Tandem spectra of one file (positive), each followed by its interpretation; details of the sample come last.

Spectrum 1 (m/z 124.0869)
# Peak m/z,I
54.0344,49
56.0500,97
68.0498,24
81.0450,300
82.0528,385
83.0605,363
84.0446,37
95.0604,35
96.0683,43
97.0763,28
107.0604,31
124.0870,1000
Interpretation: Composition C6H10N3+; not identified further. Retention time: 6.1 min.
Peak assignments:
  124.0870 = C6H10N3+ (precursor)
  107.0604 = C6H7N2+
  97.0763 = C5H9N2+
  95.0604 = C5H7N2+
  83.0605 = C4H7N2+
  81.0450 = C4H5N2+
  68.0498 = C4H6N+
  56.0500 = C3H6N+
  54.0344 = C3H4N+

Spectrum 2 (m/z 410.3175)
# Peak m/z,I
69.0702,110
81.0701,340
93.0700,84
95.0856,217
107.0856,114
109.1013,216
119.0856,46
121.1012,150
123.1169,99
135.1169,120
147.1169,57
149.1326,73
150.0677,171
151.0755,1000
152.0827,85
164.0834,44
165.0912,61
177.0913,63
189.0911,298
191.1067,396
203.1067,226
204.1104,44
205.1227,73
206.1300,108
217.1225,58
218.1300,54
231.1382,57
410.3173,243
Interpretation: Formula only (level 4): ion C28H42O2+; adduct uncertain. Retention time: 6.0 min.
Peak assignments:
  410.3173 = C28H42O2+ (precursor)
  231.1382 = C15H19O2+
  217.1225 = C14H17O2+
  206.1300 = C13H18O2+•
  205.1227 = C13H17O2+
  203.1067 = C13H15O2+
  191.1067 = C12H15O2+
  189.0911 = C12H13O2+
  177.0913 = C11H13O2+
  165.0912 = C10H13O2+
  151.0755 = C9H11O2+
  150.0677 = C9H10O2+•
  149.1326 = C11H17+
  147.1169 = C11H15+
  123.1169 = C9H15+
  119.0856 = C9H11+
  109.1013 = C8H13+
  107.0856 = C8H11+
  95.0856 = C7H11+
  93.0700 = C7H9+
  81.0701 = C6H9+
  69.0702 = C5H9+

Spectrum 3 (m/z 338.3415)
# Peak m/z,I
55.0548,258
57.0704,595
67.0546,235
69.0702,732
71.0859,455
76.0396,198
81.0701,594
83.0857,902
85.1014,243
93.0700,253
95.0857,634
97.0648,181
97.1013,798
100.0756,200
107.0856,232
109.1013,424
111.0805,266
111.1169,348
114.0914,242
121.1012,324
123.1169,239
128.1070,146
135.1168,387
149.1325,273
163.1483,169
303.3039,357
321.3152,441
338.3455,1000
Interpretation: [M+H]+ of FA 22:1 amide, C22H43NO; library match, given at the level the spectrum supports. (fatty acid amide). Retention time: 5.8 min.
Peak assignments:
  338.3455 = C22H44NO+ (precursor)
  321.3152 = C22H41O+
  303.3039 = C22H39+
  163.1483 = C12H19+
  149.1325 = C11H17+
  128.1070 = C7H14NO+
  123.1169 = C9H15+
  114.0914 = C6H12NO+
  111.1169 = C8H15+
  111.0805 = C7H11O+
  109.1013 = C8H13+
  107.0856 = C8H11+
  100.0756 = C5H10NO+
  97.1013 = C7H13+
  97.0648 = C6H9O+
  95.0857 = C7H11+
  93.0700 = C7H9+
  85.1014 = C6H13+
  83.0857 = C6H11+
  81.0701 = C6H9+
  71.0859 = C5H11+
  69.0702 = C5H9+
  67.0546 = C5H7+
  57.0704 = C4H9+
  55.0548 = C4H7+

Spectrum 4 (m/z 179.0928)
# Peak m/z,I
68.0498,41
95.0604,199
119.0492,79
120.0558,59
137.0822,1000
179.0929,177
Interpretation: Composition C8H11N4O+; not identified further. Retention time: 6.3 min.
Peak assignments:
  179.0929 = C8H11N4O+ (precursor)
  137.0822 = C6H9N4+
  120.0558 = C6H6N3+
  95.0604 = C5H7N2+
  68.0498 = C4H6N+

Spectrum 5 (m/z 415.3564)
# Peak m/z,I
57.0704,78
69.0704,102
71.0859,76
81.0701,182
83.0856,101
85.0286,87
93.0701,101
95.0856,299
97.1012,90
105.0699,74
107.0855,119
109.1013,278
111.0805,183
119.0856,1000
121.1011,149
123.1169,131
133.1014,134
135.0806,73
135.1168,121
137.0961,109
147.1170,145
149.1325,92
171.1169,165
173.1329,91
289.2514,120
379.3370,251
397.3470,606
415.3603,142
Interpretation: Composition C28H47O2+; not identified further. Class: Steroids and steroid derivatives. Retention time: 6.0 min.
Peak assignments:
  415.3603 = C28H47O2+ (precursor)
  397.3470 = C28H45O+
  379.3370 = C28H43+
  289.2514 = C20H33O+
  173.1329 = C13H17+
  171.1169 = C13H15+
  149.1325 = C11H17+
  147.1170 = C11H15+
  137.0961 = C9H13O+
  135.0806 = C9H11O+
  123.1169 = C9H15+
  119.0856 = C9H11+
  111.0805 = C7H11O+
  109.1013 = C8H13+
  107.0855 = C8H11+
  105.0699 = C8H9+
  97.1012 = C7H13+
  95.0856 = C7H11+
  93.0701 = C7H9+
  85.0286 = C4H5O2+
  83.0856 = C6H11+
  81.0701 = C6H9+
  71.0859 = C5H11+
  69.0704 = C5H9+
  57.0704 = C4H9+

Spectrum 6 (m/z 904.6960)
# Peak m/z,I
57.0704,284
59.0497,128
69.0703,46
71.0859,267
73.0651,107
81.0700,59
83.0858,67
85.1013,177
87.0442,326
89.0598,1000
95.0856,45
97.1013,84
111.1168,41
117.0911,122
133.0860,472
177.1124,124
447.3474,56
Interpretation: Ion C46H98NO15+, likely [M+NH4]+ of C46H94O15; structure open. Class: Organooxygen compounds. Retention time: 6.2 min.
Peak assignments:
  447.3474 = C28H47O4+
  177.1124 = C8H17O4+
  117.0911 = C6H13O2+
  111.1168 = C8H15+
  97.1013 = C7H13+
  95.0856 = C7H11+
  89.0598 = C4H9O2+
  87.0442 = C4H7O2+
  85.1013 = C6H13+
  83.0858 = C6H11+
  81.0700 = C6H9+
  73.0651 = C4H9O+
  71.0859 = C5H11+
  69.0703 = C5H9+
  59.0497 = C3H7O+
  57.0704 = C4H9+
Chance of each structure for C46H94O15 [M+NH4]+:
  CCCCCCCCCCCCCCCCCCOCCOCCOCCOCCOCCOCCOCCOCCOCCOCCOCCOCCOCCOCCO: 49%
  not listed: 51%

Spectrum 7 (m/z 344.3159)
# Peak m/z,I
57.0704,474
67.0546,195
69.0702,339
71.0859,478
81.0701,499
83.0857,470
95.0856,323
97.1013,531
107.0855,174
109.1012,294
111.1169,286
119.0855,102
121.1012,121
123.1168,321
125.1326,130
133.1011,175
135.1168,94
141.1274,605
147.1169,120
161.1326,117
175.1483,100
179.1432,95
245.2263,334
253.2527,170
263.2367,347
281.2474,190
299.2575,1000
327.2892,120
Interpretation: Composition C20H42NO3+; not identified further. Retention time: 5.8 min.
Peak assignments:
  327.2892 = C20H39O3+
  299.2575 = C18H35O3+
  281.2474 = C18H33O2+
  263.2367 = C18H31O+
  253.2527 = C17H33O+
  245.2263 = C18H29+
  179.1432 = C12H19O+
  175.1483 = C13H19+
  161.1326 = C12H17+
  147.1169 = C11H15+
  141.1274 = C9H17O+
  125.1326 = C9H17+
  123.1168 = C9H15+
  119.0855 = C9H11+
  111.1169 = C8H15+
  109.1012 = C8H13+
  107.0855 = C8H11+
  97.1013 = C7H13+
  95.0856 = C7H11+
  83.0857 = C6H11+
  81.0701 = C6H9+
  71.0859 = C5H11+
  69.0702 = C5H9+
  67.0546 = C5H7+
  57.0704 = C4H9+

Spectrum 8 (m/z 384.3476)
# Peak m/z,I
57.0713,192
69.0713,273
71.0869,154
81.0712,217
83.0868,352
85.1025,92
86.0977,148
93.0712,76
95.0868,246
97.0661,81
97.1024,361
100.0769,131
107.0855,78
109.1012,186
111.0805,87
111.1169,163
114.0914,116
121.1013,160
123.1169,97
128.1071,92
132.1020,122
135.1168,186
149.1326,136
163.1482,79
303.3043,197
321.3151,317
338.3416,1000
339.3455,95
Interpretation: Ion C23H46NO3+, likely [M+H]+ of C23H45NO3; structure open. Retention time: 5.8 min.
Peak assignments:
  338.3416 = C22H44NO+
  321.3151 = C22H41O+
  303.3043 = C22H39+
  163.1482 = C12H19+
  149.1326 = C11H17+
  132.1020 = C6H14NO2+
  128.1071 = C7H14NO+
  123.1169 = C9H15+
  114.0914 = C6H12NO+
  111.1169 = C8H15+
  111.0805 = C7H11O+
  109.1012 = C8H13+
  107.0855 = C8H11+
  100.0769 = C5H10NO+
  95.0868 = C7H11+
Chance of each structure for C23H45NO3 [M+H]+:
  23-amino-23-oxotricosanoic acid, NC(=O)CCCCCCCCCCCCCCCCCCCCCC(=O)O: 14%
  not listed: 86%

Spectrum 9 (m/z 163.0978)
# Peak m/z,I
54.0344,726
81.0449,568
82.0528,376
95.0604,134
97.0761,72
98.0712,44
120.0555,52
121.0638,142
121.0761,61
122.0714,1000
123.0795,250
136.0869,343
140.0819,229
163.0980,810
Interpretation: Composition C8H11N4+; not identified further. Retention time: 6.3 min.
Peak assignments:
  163.0980 = C8H11N4+ (precursor)
  136.0869 = C7H10N3+
  123.0795 = C6H9N3+•
  122.0714 = C6H8N3+
  121.0761 = C7H9N2+
  121.0638 = C6H7N3+•
  120.0555 = C6H6N3+
  98.0712 = C4H8N3+
  97.0761 = C5H9N2+
  95.0604 = C5H7N2+
  81.0449 = C4H5N2+
  54.0344 = C3H4N+

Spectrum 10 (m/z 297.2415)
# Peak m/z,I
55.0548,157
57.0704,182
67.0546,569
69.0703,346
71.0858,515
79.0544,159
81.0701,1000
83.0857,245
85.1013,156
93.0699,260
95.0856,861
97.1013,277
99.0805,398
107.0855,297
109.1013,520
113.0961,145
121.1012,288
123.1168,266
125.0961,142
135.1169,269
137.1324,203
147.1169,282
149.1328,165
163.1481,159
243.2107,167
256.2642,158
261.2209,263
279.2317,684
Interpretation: Composition C18H33O3+; not identified further. Retention time: 5.8 min.
Peak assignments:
  279.2317 = C18H31O2+
  261.2209 = C18H29O+
  243.2107 = C18H27+
  163.1481 = C12H19+
  149.1328 = C11H17+
  147.1169 = C11H15+
  137.1324 = C10H17+
  125.0961 = C8H13O+
  123.1168 = C9H15+
  113.0961 = C7H13O+
  109.1013 = C8H13+
  107.0855 = C8H11+
  99.0805 = C6H11O+
  97.1013 = C7H13+
  95.0856 = C7H11+
  93.0699 = C7H9+
  85.1013 = C6H13+
  83.0857 = C6H11+
  81.0701 = C6H9+
  79.0544 = C6H7+
  71.0858 = C5H11+
  69.0703 = C5H9+
  67.0546 = C5H7+
  57.0704 = C4H9+
  55.0548 = C4H7+

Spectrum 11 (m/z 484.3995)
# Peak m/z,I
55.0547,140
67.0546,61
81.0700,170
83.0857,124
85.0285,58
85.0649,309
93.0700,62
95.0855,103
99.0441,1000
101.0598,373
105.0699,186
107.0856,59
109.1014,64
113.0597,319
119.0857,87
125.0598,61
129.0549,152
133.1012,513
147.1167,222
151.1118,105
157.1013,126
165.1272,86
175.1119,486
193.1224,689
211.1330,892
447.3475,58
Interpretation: Ion C28H54NO5+, likely [M+NH4]+ of C28H50O5; structure open. Retention time: 6.0 min.
Peak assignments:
  211.1330 = C12H19O3+
  193.1224 = C12H17O2+
  175.1119 = C12H15O+
  165.1272 = C11H17O+
  157.1013 = C12H13+
  151.1118 = C10H15O+
  147.1167 = C11H15+
  129.0549 = C6H9O3+
  125.0598 = C7H9O2+
  119.0857 = C9H11+
  113.0597 = C6H9O2+
  109.1014 = C8H13+
  107.0856 = C8H11+
  105.0699 = C8H9+
  101.0598 = C5H9O2+
  99.0441 = C5H7O2+
  95.0855 = C7H11+
  93.0700 = C7H9+
  85.0649 = C5H9O+
  85.0285 = C4H5O2+
  83.0857 = C6H11+
  81.0700 = C6H9+
  67.0546 = C5H7+
  55.0547 = C4H7+

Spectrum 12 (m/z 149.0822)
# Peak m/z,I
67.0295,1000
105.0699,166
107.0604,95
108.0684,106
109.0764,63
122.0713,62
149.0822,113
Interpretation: Composition C7H9N4+; not identified further. Retention time: 6.3 min.
Peak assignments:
  149.0822 = C7H9N4+ (precursor)
  122.0713 = C6H8N3+
  109.0764 = C6H9N2+
  108.0684 = C6H8N2+•
  107.0604 = C6H7N2+
  67.0295 = C3H3N2+

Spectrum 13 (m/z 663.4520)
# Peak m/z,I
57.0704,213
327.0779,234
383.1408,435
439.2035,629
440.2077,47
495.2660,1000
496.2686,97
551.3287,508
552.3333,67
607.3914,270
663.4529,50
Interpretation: [M+H]+ of C42H63O4P. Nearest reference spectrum Tris(2,4-di-tert-butylphenyl)phosphate, CC(C)(C)c1ccc(OP(=O)(Oc2ccc(C(C)(C)C)cc2C(C)(C)C)Oc2ccc(C(C)(C)C)cc2C(C)(C)C)c(C(C)(C)C)c1; the fit is partial, so an isomer is as likely. Class: Organic acids and derivatives / Organic phosphoric acids and derivatives. Retention time: 5.9 min.
Peak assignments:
  663.4529 = C42H64O4P+ (precursor)
  607.3914 = C38H56O4P+
  551.3287 = C34H48O4P+
  495.2660 = C30H40O4P+
  439.2035 = C26H32O4P+
  383.1408 = C22H24O4P+
  327.0779 = C18H16O4P+

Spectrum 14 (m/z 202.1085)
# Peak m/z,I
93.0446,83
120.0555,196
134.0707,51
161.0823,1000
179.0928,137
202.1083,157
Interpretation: Composition C10H12N5+; not identified further. Retention time: 6.3 min.
Peak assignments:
  202.1083 = C10H12N5+ (precursor)
  161.0823 = C8H9N4+
  134.0707 = C7H8N3+
  120.0555 = C6H6N3+
  93.0446 = C5H5N2+

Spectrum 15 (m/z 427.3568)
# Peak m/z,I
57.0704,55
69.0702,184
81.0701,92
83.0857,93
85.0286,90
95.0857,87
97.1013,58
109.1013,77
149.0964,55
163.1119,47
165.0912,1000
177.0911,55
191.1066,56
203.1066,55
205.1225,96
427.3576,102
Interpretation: Composition C29H47O2+; not identified further. Class: Prenol lipids. Retention time: 5.9 min.
Peak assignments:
  427.3576 = C29H47O2+ (precursor)
  205.1225 = C13H17O2+
  203.1066 = C13H15O2+
  191.1066 = C12H15O2+
  177.0911 = C11H13O2+
  165.0912 = C10H13O2+
  163.1119 = C11H15O+
  149.0964 = C10H13O+
  109.1013 = C8H13+
  97.1013 = C7H13+
  95.0857 = C7H11+
  85.0286 = C4H5O2+
  83.0857 = C6H11+
  81.0701 = C6H9+
  69.0702 = C5H9+
  57.0704 = C4H9+

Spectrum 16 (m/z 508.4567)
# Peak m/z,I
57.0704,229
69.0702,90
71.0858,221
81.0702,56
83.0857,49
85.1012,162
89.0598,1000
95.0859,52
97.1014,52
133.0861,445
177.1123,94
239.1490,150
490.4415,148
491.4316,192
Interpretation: Ion C28H62NO6+, likely [M+NH4]+ of C28H58O6; structure open. Class: Organooxygen compounds. Retention time: 6.3 min.
Peak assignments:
  491.4316 = C28H59O6+
  239.1490 = C10H23O6+
  97.1014 = C7H13+
  95.0859 = C7H11+
  85.1012 = C6H13+
  83.0857 = C6H11+
  81.0702 = C6H9+
  71.0858 = C5H11+
  69.0702 = C5H9+
  57.0704 = C4H9+
Chance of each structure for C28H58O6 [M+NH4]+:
  2-[2-[2-[2-(2-octadecoxyethoxy)ethoxy]ethoxy]ethoxy]ethanol, CCCCCCCCCCCCCCCCCCOCCOCCOCCOCCOCCO: 49%
  not listed: 51%

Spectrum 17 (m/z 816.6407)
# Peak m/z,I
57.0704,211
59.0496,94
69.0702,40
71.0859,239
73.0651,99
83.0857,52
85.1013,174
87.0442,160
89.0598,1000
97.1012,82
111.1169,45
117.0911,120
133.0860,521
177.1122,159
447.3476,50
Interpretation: Ion C42H90NO13+, likely [M+NH4]+ of C42H86O13; structure open. Class: Organooxygen compounds. Retention time: 6.2 min.
Peak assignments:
  447.3476 = C28H47O4+
  177.1122 = C8H17O4+
  117.0911 = C6H13O2+
  111.1169 = C8H15+
  97.1012 = C7H13+
  89.0598 = C4H9O2+
  87.0442 = C4H7O2+
  85.1013 = C6H13+
  83.0857 = C6H11+
  73.0651 = C4H9O+
  71.0859 = C5H11+
  69.0702 = C5H9+
  59.0496 = C3H7O+
  57.0704 = C4H9+
Chance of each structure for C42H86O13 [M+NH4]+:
  CCCCCCCCCCCCCCCCCCOCCOCCOCCOCCOCCOCCOCCOCCOCCOCCOCCOCCO: 49%
  not listed: 51%

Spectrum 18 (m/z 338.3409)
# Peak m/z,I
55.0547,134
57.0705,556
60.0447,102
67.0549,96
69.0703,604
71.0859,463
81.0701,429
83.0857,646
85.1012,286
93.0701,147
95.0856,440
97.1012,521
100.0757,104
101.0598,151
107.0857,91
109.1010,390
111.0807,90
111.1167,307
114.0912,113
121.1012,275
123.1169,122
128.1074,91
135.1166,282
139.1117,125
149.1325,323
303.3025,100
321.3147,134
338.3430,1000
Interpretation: C22H43NO, seen as [M+H]+: FA 22:1 amide. Class: fatty acid amide. Retention time: 6.2 min.
Peak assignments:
  338.3430 = C22H44NO+ (precursor)
  149.1325 = C11H17+
  139.1117 = C9H15O+
  128.1074 = C7H14NO+
  123.1169 = C9H15+
  114.0912 = C6H12NO+
  111.1167 = C8H15+
  111.0807 = C7H11O+
  109.1010 = C8H13+
  107.0857 = C8H11+
  100.0757 = C5H10NO+
  97.1012 = C7H13+
  95.0856 = C7H11+
  93.0701 = C7H9+
  85.1012 = C6H13+
  83.0857 = C6H11+
  81.0701 = C6H9+
  71.0859 = C5H11+
  69.0703 = C5H9+
  67.0549 = C5H7+
  60.0447 = C2H6NO+
  57.0705 = C4H9+
  55.0547 = C4H7+

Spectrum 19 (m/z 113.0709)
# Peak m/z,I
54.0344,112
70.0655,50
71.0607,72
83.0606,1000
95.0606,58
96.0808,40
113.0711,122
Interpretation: Composition C5H9N2O+; not identified further. Retention time: 5.9 min.
Peak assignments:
  113.0711 = C5H9N2O+ (precursor)
  95.0606 = C5H7N2+
  83.0606 = C4H7N2+
  71.0607 = C3H7N2+
  70.0655 = C4H8N+
  54.0344 = C3H4N+
Chance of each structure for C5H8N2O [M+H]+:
  2H-pyrimidin-1-ylmethanol, OCN1C=CC=NC1: 24%
  N#CCCN1COC1 (in silico): 3%
  not listed: 73%

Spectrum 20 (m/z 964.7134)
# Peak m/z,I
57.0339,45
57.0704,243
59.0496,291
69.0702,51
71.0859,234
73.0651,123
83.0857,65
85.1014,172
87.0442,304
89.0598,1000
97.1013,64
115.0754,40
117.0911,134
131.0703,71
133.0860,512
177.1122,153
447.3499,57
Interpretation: Ion C48H102NO17+, likely [M+NH4]+ of C48H98O17; structure open. Retention time: 5.9 min.
Peak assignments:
  177.1122 = C8H17O4+
  131.0703 = C6H11O3+
  117.0911 = C6H13O2+
  115.0754 = C6H11O2+
  97.1013 = C7H13+
  89.0598 = C4H9O2+
  87.0442 = C4H7O2+
  85.1014 = C6H13+
  83.0857 = C6H11+
  73.0651 = C4H9O+
  71.0859 = C5H11+
  69.0702 = C5H9+
  59.0496 = C3H7O+
  57.0704 = C4H9+
  57.0339 = C3H5O+
Chance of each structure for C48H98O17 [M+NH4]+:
  CCCCCCCCCCCCCCCCOCCOCCOCCOCCOCCOCCOCCOCCOCCOCCOCCOCCOCCOCCOCCOCCO: 30%
  not listed: 70%

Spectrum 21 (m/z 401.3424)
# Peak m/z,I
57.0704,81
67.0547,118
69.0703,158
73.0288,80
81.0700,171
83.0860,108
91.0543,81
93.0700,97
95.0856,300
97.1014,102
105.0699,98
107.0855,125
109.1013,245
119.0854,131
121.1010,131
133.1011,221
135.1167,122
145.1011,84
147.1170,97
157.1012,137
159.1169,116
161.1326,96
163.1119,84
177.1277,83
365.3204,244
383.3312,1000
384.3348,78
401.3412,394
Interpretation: Composition C27H45O2+; not identified further. Class: Steroids and steroid derivatives. Retention time: 5.9 min.
Peak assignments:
  401.3412 = C27H45O2+ (precursor)
  383.3312 = C27H43O+
  365.3204 = C27H41+
  177.1277 = C12H17O+
  163.1119 = C11H15O+
  161.1326 = C12H17+
  159.1169 = C12H15+
  157.1012 = C12H13+
  147.1170 = C11H15+
  145.1011 = C11H13+
  119.0854 = C9H11+
  109.1013 = C8H13+
  107.0855 = C8H11+
  105.0699 = C8H9+
  97.1014 = C7H13+
  95.0856 = C7H11+
  93.0700 = C7H9+
  91.0543 = C7H7+
  83.0860 = C6H11+
  81.0700 = C6H9+
  73.0288 = C3H5O2+
  69.0703 = C5H9+
  67.0547 = C5H7+
  57.0704 = C4H9+

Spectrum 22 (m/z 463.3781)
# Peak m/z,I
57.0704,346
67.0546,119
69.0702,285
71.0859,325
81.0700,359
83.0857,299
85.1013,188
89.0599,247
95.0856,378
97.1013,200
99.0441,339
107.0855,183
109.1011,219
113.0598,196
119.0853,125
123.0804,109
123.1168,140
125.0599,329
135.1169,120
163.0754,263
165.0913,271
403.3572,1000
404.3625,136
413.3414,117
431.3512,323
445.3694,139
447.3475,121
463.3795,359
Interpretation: Ion C29H51O4+, likely [M+H]+ of C29H50O4; structure open. Retention time: 5.9 min.
Peak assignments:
  463.3795 = C29H51O4+ (precursor)
  447.3475 = C28H47O4+
  445.3694 = C29H49O3+
  431.3512 = C28H47O3+
  413.3414 = C28H45O2+
  403.3572 = C27H47O2+
  165.0913 = C10H13O2+
  163.0754 = C10H11O2+
  125.0599 = C7H9O2+
  123.1168 = C9H15+
  123.0804 = C8H11O+
  119.0853 = C9H11+
  113.0598 = C6H9O2+
  109.1011 = C8H13+
  107.0855 = C8H11+
  99.0441 = C5H7O2+
  97.1013 = C7H13+
  95.0856 = C7H11+
  85.1013 = C6H13+
  83.0857 = C6H11+
  81.0700 = C6H9+
  71.0859 = C5H11+
  69.0702 = C5H9+
  67.0546 = C5H7+
  57.0704 = C4H9+

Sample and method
Organism or sample type: Homo sapiens
Instrument: Q Exactive
Run details: extract: ethanol-water (9:1); method: C18 positive ESI, Q Exactive; material: feces; clinical group: healthy
Study: Amerindians UrbanizationGradient
Tags: feces, urine, skin, urban
